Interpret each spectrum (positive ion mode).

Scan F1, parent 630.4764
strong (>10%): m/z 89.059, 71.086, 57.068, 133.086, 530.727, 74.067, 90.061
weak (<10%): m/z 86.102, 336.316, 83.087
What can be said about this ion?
Ion C31H68NO11+, likely [M+NH4]+ of C31H64O11; structure open. Likely class: Organooxygen compounds. Estimated probability 0.91. Eluted at 2.4 min.
Candidates for C31H64O11 [M+NH4]+, with the chance of each: CCCCCCCCCCCOCCOCCOCCOCCOCCOCCOCCOCCOCCOCCO (44%) | CCCCCC(CCCCC)OCCOCCOCCOCCOCCOCCOCCOCCOCCOCCO (6%) | other (50%)
Peak formulas, by exact mass: 57.068 = C4H9+ | 71.086 = C5H11+ | 83.087 = C6H11+ | 89.059 = C4H9O2+ | 133.086 = C6H13O3+

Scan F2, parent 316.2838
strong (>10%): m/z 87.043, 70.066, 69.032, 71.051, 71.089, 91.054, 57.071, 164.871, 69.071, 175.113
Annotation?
Ion formula C18H38NO3+; adduct and structure open. Estimated probability 0.93. Eluted at 2.1 min.
Candidates for C18H34O3 [M+NH4]+, with the chance of each: FA 18:1+1O, CCCCCCCCC1OC1CCCCCCCC(=O)O (30%) | other (70%)
Peak formulas, by exact mass: 57.071 = C4H9+ | 69.032 = C4H5O+ | 70.066 = C4H8N+ | 87.043 = C4H7O2+ | 91.054 = C7H7+

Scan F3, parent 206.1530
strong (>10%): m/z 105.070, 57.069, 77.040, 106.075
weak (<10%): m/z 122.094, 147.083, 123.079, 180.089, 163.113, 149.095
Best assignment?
Ion formula C13H20NO+; adduct and structure open. Estimated probability 1.00. Eluted at 1.9 min.
Peak formulas, by exact mass: 57.069 = C4H9+ | 77.040 = C6H5+ | 105.070 = C8H9+ | 123.079 = C8H11O+

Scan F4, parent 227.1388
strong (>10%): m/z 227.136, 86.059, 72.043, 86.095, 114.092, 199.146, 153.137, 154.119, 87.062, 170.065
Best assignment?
Level 3: C11H18N2O3 | [M+H]+ | cyclo(L-Leu-L-4-Hyp) or isomer | CC(C)CC1NC(=O)C2CC(O)CN2C1=O. Eluted at 1.0 min.
Peak formulas, by exact mass: 72.043 = C3H6NO+ | 86.059 = C4H8NO+ | 86.095 = C5H12N+ | 114.092 = C6H12NO+ | 153.137 = C9H17N2+ | 227.136 = C11H19N2O3+ (precursor)

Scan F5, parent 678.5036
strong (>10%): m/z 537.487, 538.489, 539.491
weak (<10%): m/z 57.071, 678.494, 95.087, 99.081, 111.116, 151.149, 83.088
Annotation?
Lipid: PE 31:0 (C36H72NO8P, [M+H]+). Eluted at 2.3 min.
Peak formulas, by exact mass: 57.071 = C4H9+ | 537.487 = C34H65O4+

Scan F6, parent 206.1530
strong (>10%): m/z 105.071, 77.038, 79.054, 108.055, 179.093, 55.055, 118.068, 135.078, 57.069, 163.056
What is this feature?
Ion formula C13H20NO+; adduct and structure open. Estimated probability 0.95. Eluted at 1.9 min.
Peak formulas, by exact mass: 55.055 = C4H7+ | 57.069 = C4H9+ | 77.038 = C6H5+ | 79.054 = C6H7+ | 105.071 = C8H9+

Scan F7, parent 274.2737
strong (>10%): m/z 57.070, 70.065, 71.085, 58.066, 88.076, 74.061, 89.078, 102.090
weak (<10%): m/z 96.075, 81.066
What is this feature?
Ion formula C16H36NO2+; adduct and structure open. Estimated probability 0.99. Eluted at 2.0 min.
Candidates, with the chance of each: Lauryldiethanolamine, CCCCCCCCCCCCN(CCO)CCO as [M+H]+ (32%) | 2-[2-ethyldecyl(2-hydroxyethyl)amino]ethanol, CCCCCCCCC(CC)CN(CCO)CCO as [M+H]+ (5%) | Palmitic acid, CCCCCCCCCCCCCCCC(=O)O as [M+NH4]+ (4%) | other (59%)
Peak formulas, by exact mass: 57.070 = C4H9+ | 58.066 = C3H8N+ | 70.065 = C4H8N+ | 71.085 = C5H11+ | 74.061 = C3H8NO+ | 88.076 = C4H10NO+ | 102.090 = C5H12NO+

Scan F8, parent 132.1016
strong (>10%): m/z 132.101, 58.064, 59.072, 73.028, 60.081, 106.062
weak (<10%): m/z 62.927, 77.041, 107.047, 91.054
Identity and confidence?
Ion formula C6H14NO2+; adduct and structure open. Likely class: Organonitrogen compounds. Estimated probability 1.00. Eluted at 0.5 min.
Candidates for C6H13NO2 [M+H]+, with the chance of each: Beta-alanine betaine, C[N+](C)(C)CCC(=O)[O-] (44%) | other (56%)
Peak formulas, by exact mass: 58.064 = C3H8N+ | 60.081 = C3H10N+ | 73.028 = C3H5O2+ | 132.101 = C6H14NO2+ (precursor)

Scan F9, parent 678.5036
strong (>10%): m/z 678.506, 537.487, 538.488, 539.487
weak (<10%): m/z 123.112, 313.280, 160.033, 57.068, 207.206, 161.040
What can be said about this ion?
Fragments are those of a phosphatidylethanolamine. Mass fits PE 31:0, C36H72NO8P, as [M+H]+. Eluted at 2.2 min.
Peak formulas, by exact mass: 537.487 = C34H65O4+ | 678.506 = C36H73NO8P+ (precursor)

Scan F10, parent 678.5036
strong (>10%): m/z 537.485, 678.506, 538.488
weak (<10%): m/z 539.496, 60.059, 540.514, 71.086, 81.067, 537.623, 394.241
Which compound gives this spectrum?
PE 31:0, C36H72NO8P, [M+H]+; phosphatidylethanolamine by its class-specific fragments. Eluted at 2.3 min.
Peak formulas, by exact mass: 537.485 = C34H65O4+ | 678.506 = C36H73NO8P+ (precursor)

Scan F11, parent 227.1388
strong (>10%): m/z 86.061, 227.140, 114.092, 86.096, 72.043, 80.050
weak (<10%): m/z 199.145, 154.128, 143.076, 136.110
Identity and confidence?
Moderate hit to cyclo(L-Leu-L-4-Hyp), CC(C)CC1NC(=O)C2CC(O)CN2C1=O; C11H18N2O3 as [M+H]+. The formula is firmer than the structure. Eluted at 1.0 min.
Peak formulas, by exact mass: 72.043 = C3H6NO+ | 80.050 = C5H6N+ | 86.061 = C4H8NO+ | 86.096 = C5H12N+ | 114.092 = C6H12NO+ | 199.145 = C10H19N2O2+ | 227.140 = C11H19N2O3+ (precursor)

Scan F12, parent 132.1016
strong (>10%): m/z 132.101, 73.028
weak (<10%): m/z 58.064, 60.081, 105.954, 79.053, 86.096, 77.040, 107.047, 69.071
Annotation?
Ion formula C6H14NO2+; adduct and structure open. Estimated probability 1.00. Eluted at 1.7 min.
Candidates, with the chance of each: Beta-alanine betaine, C[N+](C)(C)CCC(=O)[O-] as [M+H]+ (30%) | (2-hydroxy-3-oxopropyl)-trimethylazanium, C[N+](C)(C)CC(O)C=O as [M]+ (4%) | other (66%)
Peak formulas, by exact mass: 58.064 = C3H8N+ | 60.081 = C3H10N+ | 73.028 = C3H5O2+ | 79.053 = C6H7+ | 86.096 = C5H12N+ | 132.101 = C6H14NO2+ (precursor)

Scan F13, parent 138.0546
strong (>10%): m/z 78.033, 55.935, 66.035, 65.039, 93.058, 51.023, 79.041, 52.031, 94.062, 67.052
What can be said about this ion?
Ion formula C7H8NO2+; adduct and structure open. Likely class: Pyridines and derivatives. Estimated probability 1.00. Eluted at 0.6 min.
Peak formulas, by exact mass: 51.023 = C4H3+ | 65.039 = C5H5+ | 66.035 = C4H4N+ | 78.033 = C5H4N+

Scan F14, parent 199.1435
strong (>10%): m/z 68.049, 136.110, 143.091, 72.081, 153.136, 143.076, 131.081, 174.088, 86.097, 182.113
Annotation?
Ion formula C10H19N2O2+; adduct and structure open. Possibly formed in the source. Estimated probability 0.92. Eluted at 1.0 min.
Peak formulas, by exact mass: 68.049 = C4H6N+ | 72.081 = C4H10N+ | 86.097 = C5H12N+ | 131.081 = C5H11N2O2+ | 136.110 = C9H14N+

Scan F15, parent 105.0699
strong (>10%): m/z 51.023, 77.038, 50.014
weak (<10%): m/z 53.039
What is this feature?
Ion formula C8H9+; adduct and structure open. Estimated probability 1.00. Eluted at 1.9 min.
Peak formulas, by exact mass: 51.023 = C4H3+ | 77.038 = C6H5+

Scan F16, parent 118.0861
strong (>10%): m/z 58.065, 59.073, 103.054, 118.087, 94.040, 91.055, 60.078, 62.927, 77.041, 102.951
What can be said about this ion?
Ion formula C5H12NO2+; adduct and structure open. Estimated probability 0.99. Eluted at 0.9 min.
Peak formulas, by exact mass: 58.065 = C3H8N+ | 118.087 = C5H12NO2+ (precursor)

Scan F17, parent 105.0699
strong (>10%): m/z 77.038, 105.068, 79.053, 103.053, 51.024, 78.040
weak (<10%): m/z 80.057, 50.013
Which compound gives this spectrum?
Ion formula C8H9+; adduct and structure open. Estimated probability 1.00. Eluted at 1.9 min.
Peak formulas, by exact mass: 51.024 = C4H3+ | 77.038 = C6H5+ | 79.053 = C6H7+ | 105.068 = C8H9+ (precursor)

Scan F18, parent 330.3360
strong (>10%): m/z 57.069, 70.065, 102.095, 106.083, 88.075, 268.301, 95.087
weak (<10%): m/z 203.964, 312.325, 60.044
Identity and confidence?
Ion formula C20H44NO2+; adduct and structure open. Estimated probability 1.00. Eluted at 2.5 min.
Peak formulas, by exact mass: 57.069 = C4H9+ | 268.301 = C18H38N+ | 312.325 = C20H42NO+

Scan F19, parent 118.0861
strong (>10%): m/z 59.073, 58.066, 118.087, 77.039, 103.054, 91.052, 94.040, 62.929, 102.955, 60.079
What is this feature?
Ion formula C5H12NO2+; adduct and structure open. Estimated probability 0.95. Eluted at 1.3 min.
Peak formulas, by exact mass: 58.066 = C3H8N+ | 118.087 = C5H12NO2+ (precursor)

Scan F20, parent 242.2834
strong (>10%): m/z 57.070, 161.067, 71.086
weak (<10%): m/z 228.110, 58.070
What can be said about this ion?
Ion formula C16H36N+; adduct and structure open. Estimated probability 1.00. Eluted at 2.6 min.
Peak formulas, by exact mass: 57.070 = C4H9+ | 71.086 = C5H11+

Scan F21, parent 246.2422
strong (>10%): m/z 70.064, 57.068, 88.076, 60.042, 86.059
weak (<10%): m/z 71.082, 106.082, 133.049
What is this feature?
Ion formula C14H32NO2+; adduct and structure open. Estimated probability 1.00. Eluted at 1.7 min.
Peak formulas, by exact mass: 57.068 = C4H9+

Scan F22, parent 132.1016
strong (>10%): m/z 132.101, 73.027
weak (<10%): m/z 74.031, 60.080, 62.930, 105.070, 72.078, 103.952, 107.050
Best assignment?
Ion formula C6H14NO2+; adduct and structure open. Estimated probability 0.92. Eluted at 2.2 min.
Candidates for C6H14NO2 [M]+, with the chance of each: 2-formyloxyethyl(trimethyl)azanium, C[N+](C)(C)CCOC=O (29%) | other (71%)
Peak formulas, by exact mass: 60.080 = C3H10N+ | 73.027 = C3H5O2+ | 132.101 = C6H14NO2+ (precursor)

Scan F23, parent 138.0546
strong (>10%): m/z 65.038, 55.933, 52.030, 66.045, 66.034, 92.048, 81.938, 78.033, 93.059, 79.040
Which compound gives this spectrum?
Ion formula C7H8NO2+; adduct and structure open. Estimated probability 1.00. Eluted at 0.3 min.
Peak formulas, by exact mass: 65.038 = C5H5+ | 66.034 = C4H4N+ | 78.033 = C5H4N+ | 92.048 = C6H6N+

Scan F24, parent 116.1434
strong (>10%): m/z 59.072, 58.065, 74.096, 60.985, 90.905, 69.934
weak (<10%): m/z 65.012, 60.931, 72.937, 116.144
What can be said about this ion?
Ion formula C7H18N+; adduct and structure open. Likely class: Organonitrogen compounds. Estimated probability 1.00. Eluted at 0.4 min.
Peak formulas, by exact mass: 58.065 = C3H8N+ | 74.096 = C4H12N+ | 116.144 = C7H18N+ (precursor)

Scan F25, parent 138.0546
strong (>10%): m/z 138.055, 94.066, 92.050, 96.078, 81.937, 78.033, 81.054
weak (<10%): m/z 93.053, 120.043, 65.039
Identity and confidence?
Ion formula C7H8NO2+; adduct and structure open. Likely class: Pyridines and derivatives. Estimated probability 1.00. Eluted at 0.7 min.
Peak formulas, by exact mass: 65.039 = C5H5+ | 78.033 = C5H4N+ | 92.050 = C6H6N+ | 94.066 = C6H8N+ | 120.043 = C7H6NO+ | 138.055 = C7H8NO2+ (precursor)

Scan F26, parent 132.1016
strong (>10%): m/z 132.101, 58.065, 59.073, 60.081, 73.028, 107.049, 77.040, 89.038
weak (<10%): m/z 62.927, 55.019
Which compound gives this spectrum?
Ion C6H14NO2+, likely [M+H]+ of C6H13NO2; structure open. Estimated probability 0.90. Eluted at 0.8 min.
Candidates for C6H13NO2 [M+H]+, with the chance of each: Beta-alanine betaine, C[N+](C)(C)CCC(=O)[O-] (56%) | other (44%)
Peak formulas, by exact mass: 55.019 = C3H3O+ | 58.065 = C3H8N+ | 60.081 = C3H10N+ | 73.028 = C3H5O2+ | 132.101 = C6H14NO2+ (precursor)

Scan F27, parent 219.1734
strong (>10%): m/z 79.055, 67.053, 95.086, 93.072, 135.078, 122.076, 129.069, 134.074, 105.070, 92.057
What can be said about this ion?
Ion formula C15H23O+; adduct and structure open. Estimated probability 0.99. Eluted at 1.8 min.
Candidates for C15H22O [M+H]+, with the chance of each: beta-Sinensal, C=CC(=C)CCC=C(C)CCC=C(C)C=O (24%) | alpha-Cyperone, C=C(C)C1CCC2(C)CCC(=O)C(C)=C2C1 (6%) | CC1CCCC2(C)c3occc3CCC12C (4%) | other (66%)
Peak formulas, by exact mass: 67.053 = C5H7+ | 79.055 = C6H7+ | 95.086 = C7H11+ | 105.070 = C8H9+

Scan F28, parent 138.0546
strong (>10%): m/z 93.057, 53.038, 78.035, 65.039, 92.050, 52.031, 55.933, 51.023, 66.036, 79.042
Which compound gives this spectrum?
Ion formula C7H8NO2+; adduct and structure open. Estimated probability 1.00. Eluted at 0.2 min.
Peak formulas, by exact mass: 51.023 = C4H3+ | 53.038 = C4H5+ | 65.039 = C5H5+ | 78.035 = C5H4N+ | 92.050 = C6H6N+

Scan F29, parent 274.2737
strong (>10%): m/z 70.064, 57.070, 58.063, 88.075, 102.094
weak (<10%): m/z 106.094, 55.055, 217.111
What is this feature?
Ion formula C16H36NO2+; adduct and structure open. Estimated probability 0.99. Eluted at 2.0 min.
Candidates, with the chance of each: Lauryldiethanolamine, CCCCCCCCCCCCN(CCO)CCO as [M+H]+ (33%) | 2-[2-ethyldecyl(2-hydroxyethyl)amino]ethanol, CCCCCCCCC(CC)CN(CCO)CCO as [M+H]+ (5%) | Palmitic acid, CCCCCCCCCCCCCCCC(=O)O as [M+NH4]+ (4%) | other (58%)
Peak formulas, by exact mass: 55.055 = C4H7+ | 57.070 = C4H9+ | 58.063 = C3H8N+ | 70.064 = C4H8N+ | 88.075 = C4H10NO+

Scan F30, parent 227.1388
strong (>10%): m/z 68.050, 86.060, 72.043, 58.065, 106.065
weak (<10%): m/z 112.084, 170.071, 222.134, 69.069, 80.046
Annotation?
C11H18N2O3, [M+H]+: cyclo(L-Leu-L-4-Hyp) or an isomer (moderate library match). CC(C)CC1NC(=O)C2CC(O)CN2C1=O. Eluted at 1.0 min.
Peak formulas, by exact mass: 58.065 = C3H8N+ | 68.050 = C4H6N+ | 72.043 = C3H6NO+ | 86.060 = C4H8NO+

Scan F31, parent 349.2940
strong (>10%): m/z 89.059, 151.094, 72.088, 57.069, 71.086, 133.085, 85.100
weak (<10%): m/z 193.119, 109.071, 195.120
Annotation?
Ion C19H41O5+, likely [M+H]+ of C19H40O5; structure open. Likely class: Organooxygen compounds. Estimated probability 0.94. Eluted at 2.5 min.
Candidates for C19H40O5 [M+H]+, with the chance of each: 2-[2-[2-(2-undecoxyethoxy)ethoxy]ethoxy]ethanol, CCCCCCCCCCCOCCOCCOCCOCCO (30%) | 2-[2-[2-[2-(3-methyldecoxy)ethoxy]ethoxy]ethoxy]ethanol, CCCCCCCC(C)CCOCCOCCOCCOCCO (6%) | 2-[2-[2-[2-(2-methyldecoxy)ethoxy]ethoxy]ethoxy]ethanol, CCCCCCCCC(C)COCCOCCOCCOCCO (5%) | 2-[2-[2-[2-(9-methyldecoxy)ethoxy]ethoxy]ethoxy]ethanol, CC(C)CCCCCCCCOCCOCCOCCOCCO (4%) | 2-[2-[2-[2-(4-methyldecoxy)ethoxy]ethoxy]ethoxy]ethanol, CCCCCCC(C)CCCOCCOCCOCCOCCO (3%) | other (52%)
Peak formulas, by exact mass: 57.069 = C4H9+ | 71.086 = C5H11+ | 85.100 = C6H13+

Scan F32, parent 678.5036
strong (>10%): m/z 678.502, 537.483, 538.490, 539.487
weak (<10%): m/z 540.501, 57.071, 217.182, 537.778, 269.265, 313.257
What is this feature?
Level 3: PE 31:0 | C36H72NO8P | [M+H]+. Eluted at 2.2 min.
Peak formulas, by exact mass: 537.483 = C34H65O4+ | 678.502 = C36H73NO8P+ (precursor)

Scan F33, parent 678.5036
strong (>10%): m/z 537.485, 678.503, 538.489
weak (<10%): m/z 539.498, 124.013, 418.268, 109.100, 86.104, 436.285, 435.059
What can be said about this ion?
[M+H]+ of PE 31:0, C36H72NO8P (rule-based lipid annotation). Sum composition; the individual chains are not resolved. Eluted at 2.3 min.
Peak formulas, by exact mass: 109.100 = C8H13+ | 418.268 = C21H41NO5P+ | 537.485 = C34H65O4+ | 678.503 = C36H73NO8P+ (precursor)

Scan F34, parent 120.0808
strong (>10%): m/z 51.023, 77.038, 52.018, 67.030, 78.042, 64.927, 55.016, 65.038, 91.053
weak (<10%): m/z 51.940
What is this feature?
Ion formula C8H10N+; adduct and structure open. Estimated probability 1.00. Eluted at 1.6 min.
Peak formulas, by exact mass: 51.023 = C4H3+ | 52.018 = C3H2N+ | 65.038 = C5H5+ | 77.038 = C6H5+ | 91.053 = C7H7+

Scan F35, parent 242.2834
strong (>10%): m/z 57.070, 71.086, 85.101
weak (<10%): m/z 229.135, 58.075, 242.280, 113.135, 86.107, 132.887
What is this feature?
Ion formula C16H36N+; adduct and structure open. Estimated probability 1.00. Eluted at 2.6 min.
Peak formulas, by exact mass: 57.070 = C4H9+ | 71.086 = C5H11+ | 85.101 = C6H13+

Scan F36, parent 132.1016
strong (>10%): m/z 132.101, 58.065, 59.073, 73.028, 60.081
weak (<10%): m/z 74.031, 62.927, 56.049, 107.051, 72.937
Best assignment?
Ion formula C6H14NO2+; adduct and structure open. Likely class: Organonitrogen compounds. Estimated probability 1.00. Eluted at 0.4 min.
Candidates for C6H13NO2 [M+H]+, with the chance of each: Beta-alanine betaine, C[N+](C)(C)CCC(=O)[O-] (44%) | other (56%)
Peak formulas, by exact mass: 56.049 = C3H6N+ | 58.065 = C3H8N+ | 60.081 = C3H10N+ | 73.028 = C3H5O2+ | 132.101 = C6H14NO2+ (precursor)

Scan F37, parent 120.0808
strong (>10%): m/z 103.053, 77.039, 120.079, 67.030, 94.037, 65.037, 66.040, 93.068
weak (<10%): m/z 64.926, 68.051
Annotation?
Ion formula C8H10N+; adduct and structure open. Estimated probability 0.99. Eluted at 1.6 min.
Peak formulas, by exact mass: 65.037 = C5H5+ | 77.039 = C6H5+ | 93.068 = C7H9+ | 103.053 = C8H7+ | 120.079 = C8H10N+ (precursor)

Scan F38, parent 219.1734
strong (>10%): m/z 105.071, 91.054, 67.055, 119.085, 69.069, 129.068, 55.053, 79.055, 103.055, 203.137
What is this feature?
Ion formula C15H23O+; adduct and structure open. Estimated probability 1.00. Eluted at 1.8 min.
Peak formulas, by exact mass: 55.053 = C4H7+ | 67.055 = C5H7+ | 69.069 = C5H9+ | 79.055 = C6H7+ | 91.054 = C7H7+ | 103.055 = C8H7+ | 105.071 = C8H9+ | 119.085 = C9H11+

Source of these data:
Sample origin: Antarctic bacteria
MS platform: Agilent QTOF
Preparation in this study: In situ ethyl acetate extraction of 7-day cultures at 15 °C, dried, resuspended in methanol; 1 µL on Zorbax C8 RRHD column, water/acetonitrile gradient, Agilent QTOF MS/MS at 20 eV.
Medium: CGA
Treatment: sodium nitroprusside (SNP)
Title: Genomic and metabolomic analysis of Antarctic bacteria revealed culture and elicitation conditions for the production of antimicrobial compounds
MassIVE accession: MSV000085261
